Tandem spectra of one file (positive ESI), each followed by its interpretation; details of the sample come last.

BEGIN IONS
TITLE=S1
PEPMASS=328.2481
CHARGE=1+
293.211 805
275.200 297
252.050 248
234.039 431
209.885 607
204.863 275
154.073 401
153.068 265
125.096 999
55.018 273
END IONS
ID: Likely formula C18H30O4 ([M+NH4]+, ion C18H34NO4+). Confidence 0.93. tR 1038 s. Energy setting: 30.
Peaks:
55.018 C3H3O+
125.096 C8H13O+
275.200 C18H27O2+ (2 H2O + NH3 lost)
293.211 C18H29O3+ (H2O + NH3 lost)

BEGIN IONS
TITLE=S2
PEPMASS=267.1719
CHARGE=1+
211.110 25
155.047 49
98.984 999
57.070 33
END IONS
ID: [M+H]+ of C12H27O4P: Tributyl phosphate, CCCCOP(=O)(OCCCC)OCCCC. Likely class: Organic phosphoric acids and derivatives. Confidence 0.91. tR 1040 s. Energy setting: 30.
Chance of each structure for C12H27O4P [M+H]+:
Tributyl phosphate, CCCCOP(=O)(OCCCC)OCCCC, p=91%
something else, p=9%
Peaks:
98.984 H4O4P+
155.047 C4H12O4P+

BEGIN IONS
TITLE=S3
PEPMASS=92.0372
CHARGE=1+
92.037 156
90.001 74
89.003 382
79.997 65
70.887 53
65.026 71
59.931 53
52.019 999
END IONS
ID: Unassigned. tR 1041 s. Energy setting: 30.

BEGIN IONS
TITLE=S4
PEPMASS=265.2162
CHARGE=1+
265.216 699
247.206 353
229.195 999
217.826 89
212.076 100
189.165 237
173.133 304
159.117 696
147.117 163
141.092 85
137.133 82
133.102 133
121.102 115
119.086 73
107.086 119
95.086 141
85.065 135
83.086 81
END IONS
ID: Ion formula C17H29O2+; adduct and structure open. Confidence 0.99. tR 1041 s. Energy setting: 30.
Peaks:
83.086 C6H11+
85.065 C5H9O+
95.086 C7H11+
107.086 C8H11+
119.086 C9H11+
121.102 C9H13+
133.102 C10H13+
137.133 C10H17+
147.117 C11H15+
189.165 C14H21+ (C3H8O2 lost)
229.195 C17H25+ (2 H2O lost)
247.206 C17H27O+ (H2O lost)
265.216 precursor

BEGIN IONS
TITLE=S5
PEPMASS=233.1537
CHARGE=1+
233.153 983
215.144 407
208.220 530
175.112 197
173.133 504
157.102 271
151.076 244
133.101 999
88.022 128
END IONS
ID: Ion formula C15H21O2+; adduct and structure open. Confidence 0.99. tR 1041 s. Energy setting: 30.
Chance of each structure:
1-(2,4,6-trimethylphenyl)hexane-2,5-dione, CC(=O)CCC(=O)Cc1c(C)cc(C)cc1C as [M+H]+, p=41%
5-hydroxy-3-methyl-5-(2,4,6-trimethylphenyl)pentanoic acid, Cc1cc(C)c(C(O)CC(C)CC(=O)O)c(C)c1 as [M+H-H2O]+, p=4%
something else, p=55%
Peaks:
133.101 C10H13+
151.076 C9H11O2+ (C6H10 lost)
157.102 C12H13+ (C3H8O2 lost)
173.133 C13H17+ (C2H4O2 lost)
175.112 C12H15O+ (C3H6O lost)
215.144 C15H19O+ (H2O lost)
233.153 precursor

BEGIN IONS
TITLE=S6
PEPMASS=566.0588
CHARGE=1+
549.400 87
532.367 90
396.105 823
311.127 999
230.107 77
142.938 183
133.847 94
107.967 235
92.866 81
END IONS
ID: Not annotated. tR 1041 s. Energy setting: 30.

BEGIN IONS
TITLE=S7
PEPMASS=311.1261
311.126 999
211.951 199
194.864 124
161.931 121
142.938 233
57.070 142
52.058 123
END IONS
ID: Unknown. tR 1044 s. Energy setting: 30.

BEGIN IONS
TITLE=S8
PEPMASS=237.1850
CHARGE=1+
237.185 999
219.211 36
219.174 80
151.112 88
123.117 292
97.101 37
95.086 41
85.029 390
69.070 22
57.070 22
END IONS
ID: Ion formula C15H25O2+; adduct and structure open. Confidence 0.99. tR 1044 s. Energy setting: 30.
Peaks:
57.070 C4H9+
69.070 C5H9+
85.029 C4H5O2+
95.086 C7H11+
97.101 C7H13+
123.117 C9H15+
151.112 C10H15O+ (C5H10O lost)
219.174 C15H23O+ (H2O lost)
237.185 precursor

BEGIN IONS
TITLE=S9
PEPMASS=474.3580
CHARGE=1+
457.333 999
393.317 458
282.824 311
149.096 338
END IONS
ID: Ion formula C29H48NO4+; adduct and structure open. Confidence 0.99. tR 1048 s. Energy setting: 30.
Peaks:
149.096 C10H13O+
457.333 C29H45O4+ (NH3 lost)

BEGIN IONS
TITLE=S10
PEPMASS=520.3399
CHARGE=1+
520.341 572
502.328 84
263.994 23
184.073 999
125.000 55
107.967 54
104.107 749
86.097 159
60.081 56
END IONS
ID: lysophosphatidylcholine; LPC 18:2; C26H50NO7P; [M+H]+. Double-bond position and branching are not determined. tR 1052 s. Energy setting: 30.
Peaks:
60.081 C3H10N+
86.097 C5H12N+
104.107 C5H14NO+
125.000 C2H6O4P+
184.073 C5H15NO4P+
502.328 C26H49NO6P+ (H2O lost)
520.341 precursor

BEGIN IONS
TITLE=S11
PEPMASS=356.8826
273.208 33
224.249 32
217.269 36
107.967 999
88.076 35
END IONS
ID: Unassigned. tR 1052 s. Energy setting: 30.

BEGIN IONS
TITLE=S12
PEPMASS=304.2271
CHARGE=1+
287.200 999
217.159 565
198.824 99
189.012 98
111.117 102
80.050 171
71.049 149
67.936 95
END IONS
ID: Ion formula C19H30NO2+; adduct and structure open. Confidence 0.99. tR 1054 s. Energy setting: 30.
Peaks:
71.049 C4H7O+
111.117 C8H15+
217.159 C15H21O+ (C4H9NO lost)
287.200 C19H27O2+ (NH3 lost)

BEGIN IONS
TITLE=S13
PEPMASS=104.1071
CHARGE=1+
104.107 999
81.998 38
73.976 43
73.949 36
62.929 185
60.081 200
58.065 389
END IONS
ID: [M]+ of C5H14NO: Choline, C[N+](C)(C)CCO. Likely class: Organonitrogen compounds. Confidence 0.94. tR 1054 s. Energy setting: 30.
Chance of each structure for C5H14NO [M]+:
Choline, C[N+](C)(C)CCO, p=94%
something else, p=6%
Peaks:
58.065 C3H8N+ dimethyliminium
60.081 C3H10N+ protonated trimethylamine
104.107 precursor

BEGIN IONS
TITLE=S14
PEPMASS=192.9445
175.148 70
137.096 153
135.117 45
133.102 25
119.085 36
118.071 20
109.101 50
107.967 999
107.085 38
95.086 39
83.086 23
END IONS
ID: Not annotated. tR 1056 s. Energy setting: 30.

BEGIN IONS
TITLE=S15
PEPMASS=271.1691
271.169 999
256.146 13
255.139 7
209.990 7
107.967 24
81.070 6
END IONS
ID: Unassigned. tR 1056 s. Energy setting: 30.

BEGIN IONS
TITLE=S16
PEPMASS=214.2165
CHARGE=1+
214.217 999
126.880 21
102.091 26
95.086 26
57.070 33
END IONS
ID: Ion formula C13H28NO+; adduct and structure open. Confidence 0.97. tR 1058 s. Energy setting: 30.
Chance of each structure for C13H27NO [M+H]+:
2,6-dimethyl-8-nitrosoundecane, CCCC(CC(C)CCCC(C)C)N=O, p=26%
Tridecanamide, CCCCCCCCCCCCC(N)=O, p=5%
something else, p=69%
Peaks:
57.070 C4H9+
95.086 C7H11+
102.091 C5H12NO+
214.217 precursor

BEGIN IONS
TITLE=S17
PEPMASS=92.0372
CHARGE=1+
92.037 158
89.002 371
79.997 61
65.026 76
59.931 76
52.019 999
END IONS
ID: Unknown. tR 1059 s. Energy setting: 30.

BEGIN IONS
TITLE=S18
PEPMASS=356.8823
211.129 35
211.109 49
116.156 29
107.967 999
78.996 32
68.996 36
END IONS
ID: Unassigned. tR 1059 s. Energy setting: 30.

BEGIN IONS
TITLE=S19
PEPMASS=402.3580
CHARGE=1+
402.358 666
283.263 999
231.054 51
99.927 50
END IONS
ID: Ion formula C23H48NO4+; adduct and structure open. Confidence 0.91. tR 1060 s. Energy setting: 30.
Peaks:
283.263 C18H35O2+
402.358 precursor

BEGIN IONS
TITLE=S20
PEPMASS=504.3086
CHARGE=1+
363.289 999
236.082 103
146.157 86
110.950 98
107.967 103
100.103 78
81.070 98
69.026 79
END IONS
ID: Lipid: LPE 20:3 (C25H46NO7P, [M+H]+). tR 1060 s. Energy setting: 30.
Peaks:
81.070 C6H9+
363.289 C23H39O3+

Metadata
MS platform: Thermo Q Exactive Orbitrap
Study design: Mouse intestinal contents were profiled by untargeted metabolomics to see how enterotoxigenic Bacteroides fragilis and its toxin BFT change the gut metabolome.
Preparation in this study: Intestinal contents lysed in acetonitrile/methanol/ammonium bicarbonate, proteins precipitated with methanol, dried and reconstituted; RPLC positive mode on Hypersil Gold C18, Q Exactive HF Orbitrap, 30 min gradient.
Run type: pooled QC
Sample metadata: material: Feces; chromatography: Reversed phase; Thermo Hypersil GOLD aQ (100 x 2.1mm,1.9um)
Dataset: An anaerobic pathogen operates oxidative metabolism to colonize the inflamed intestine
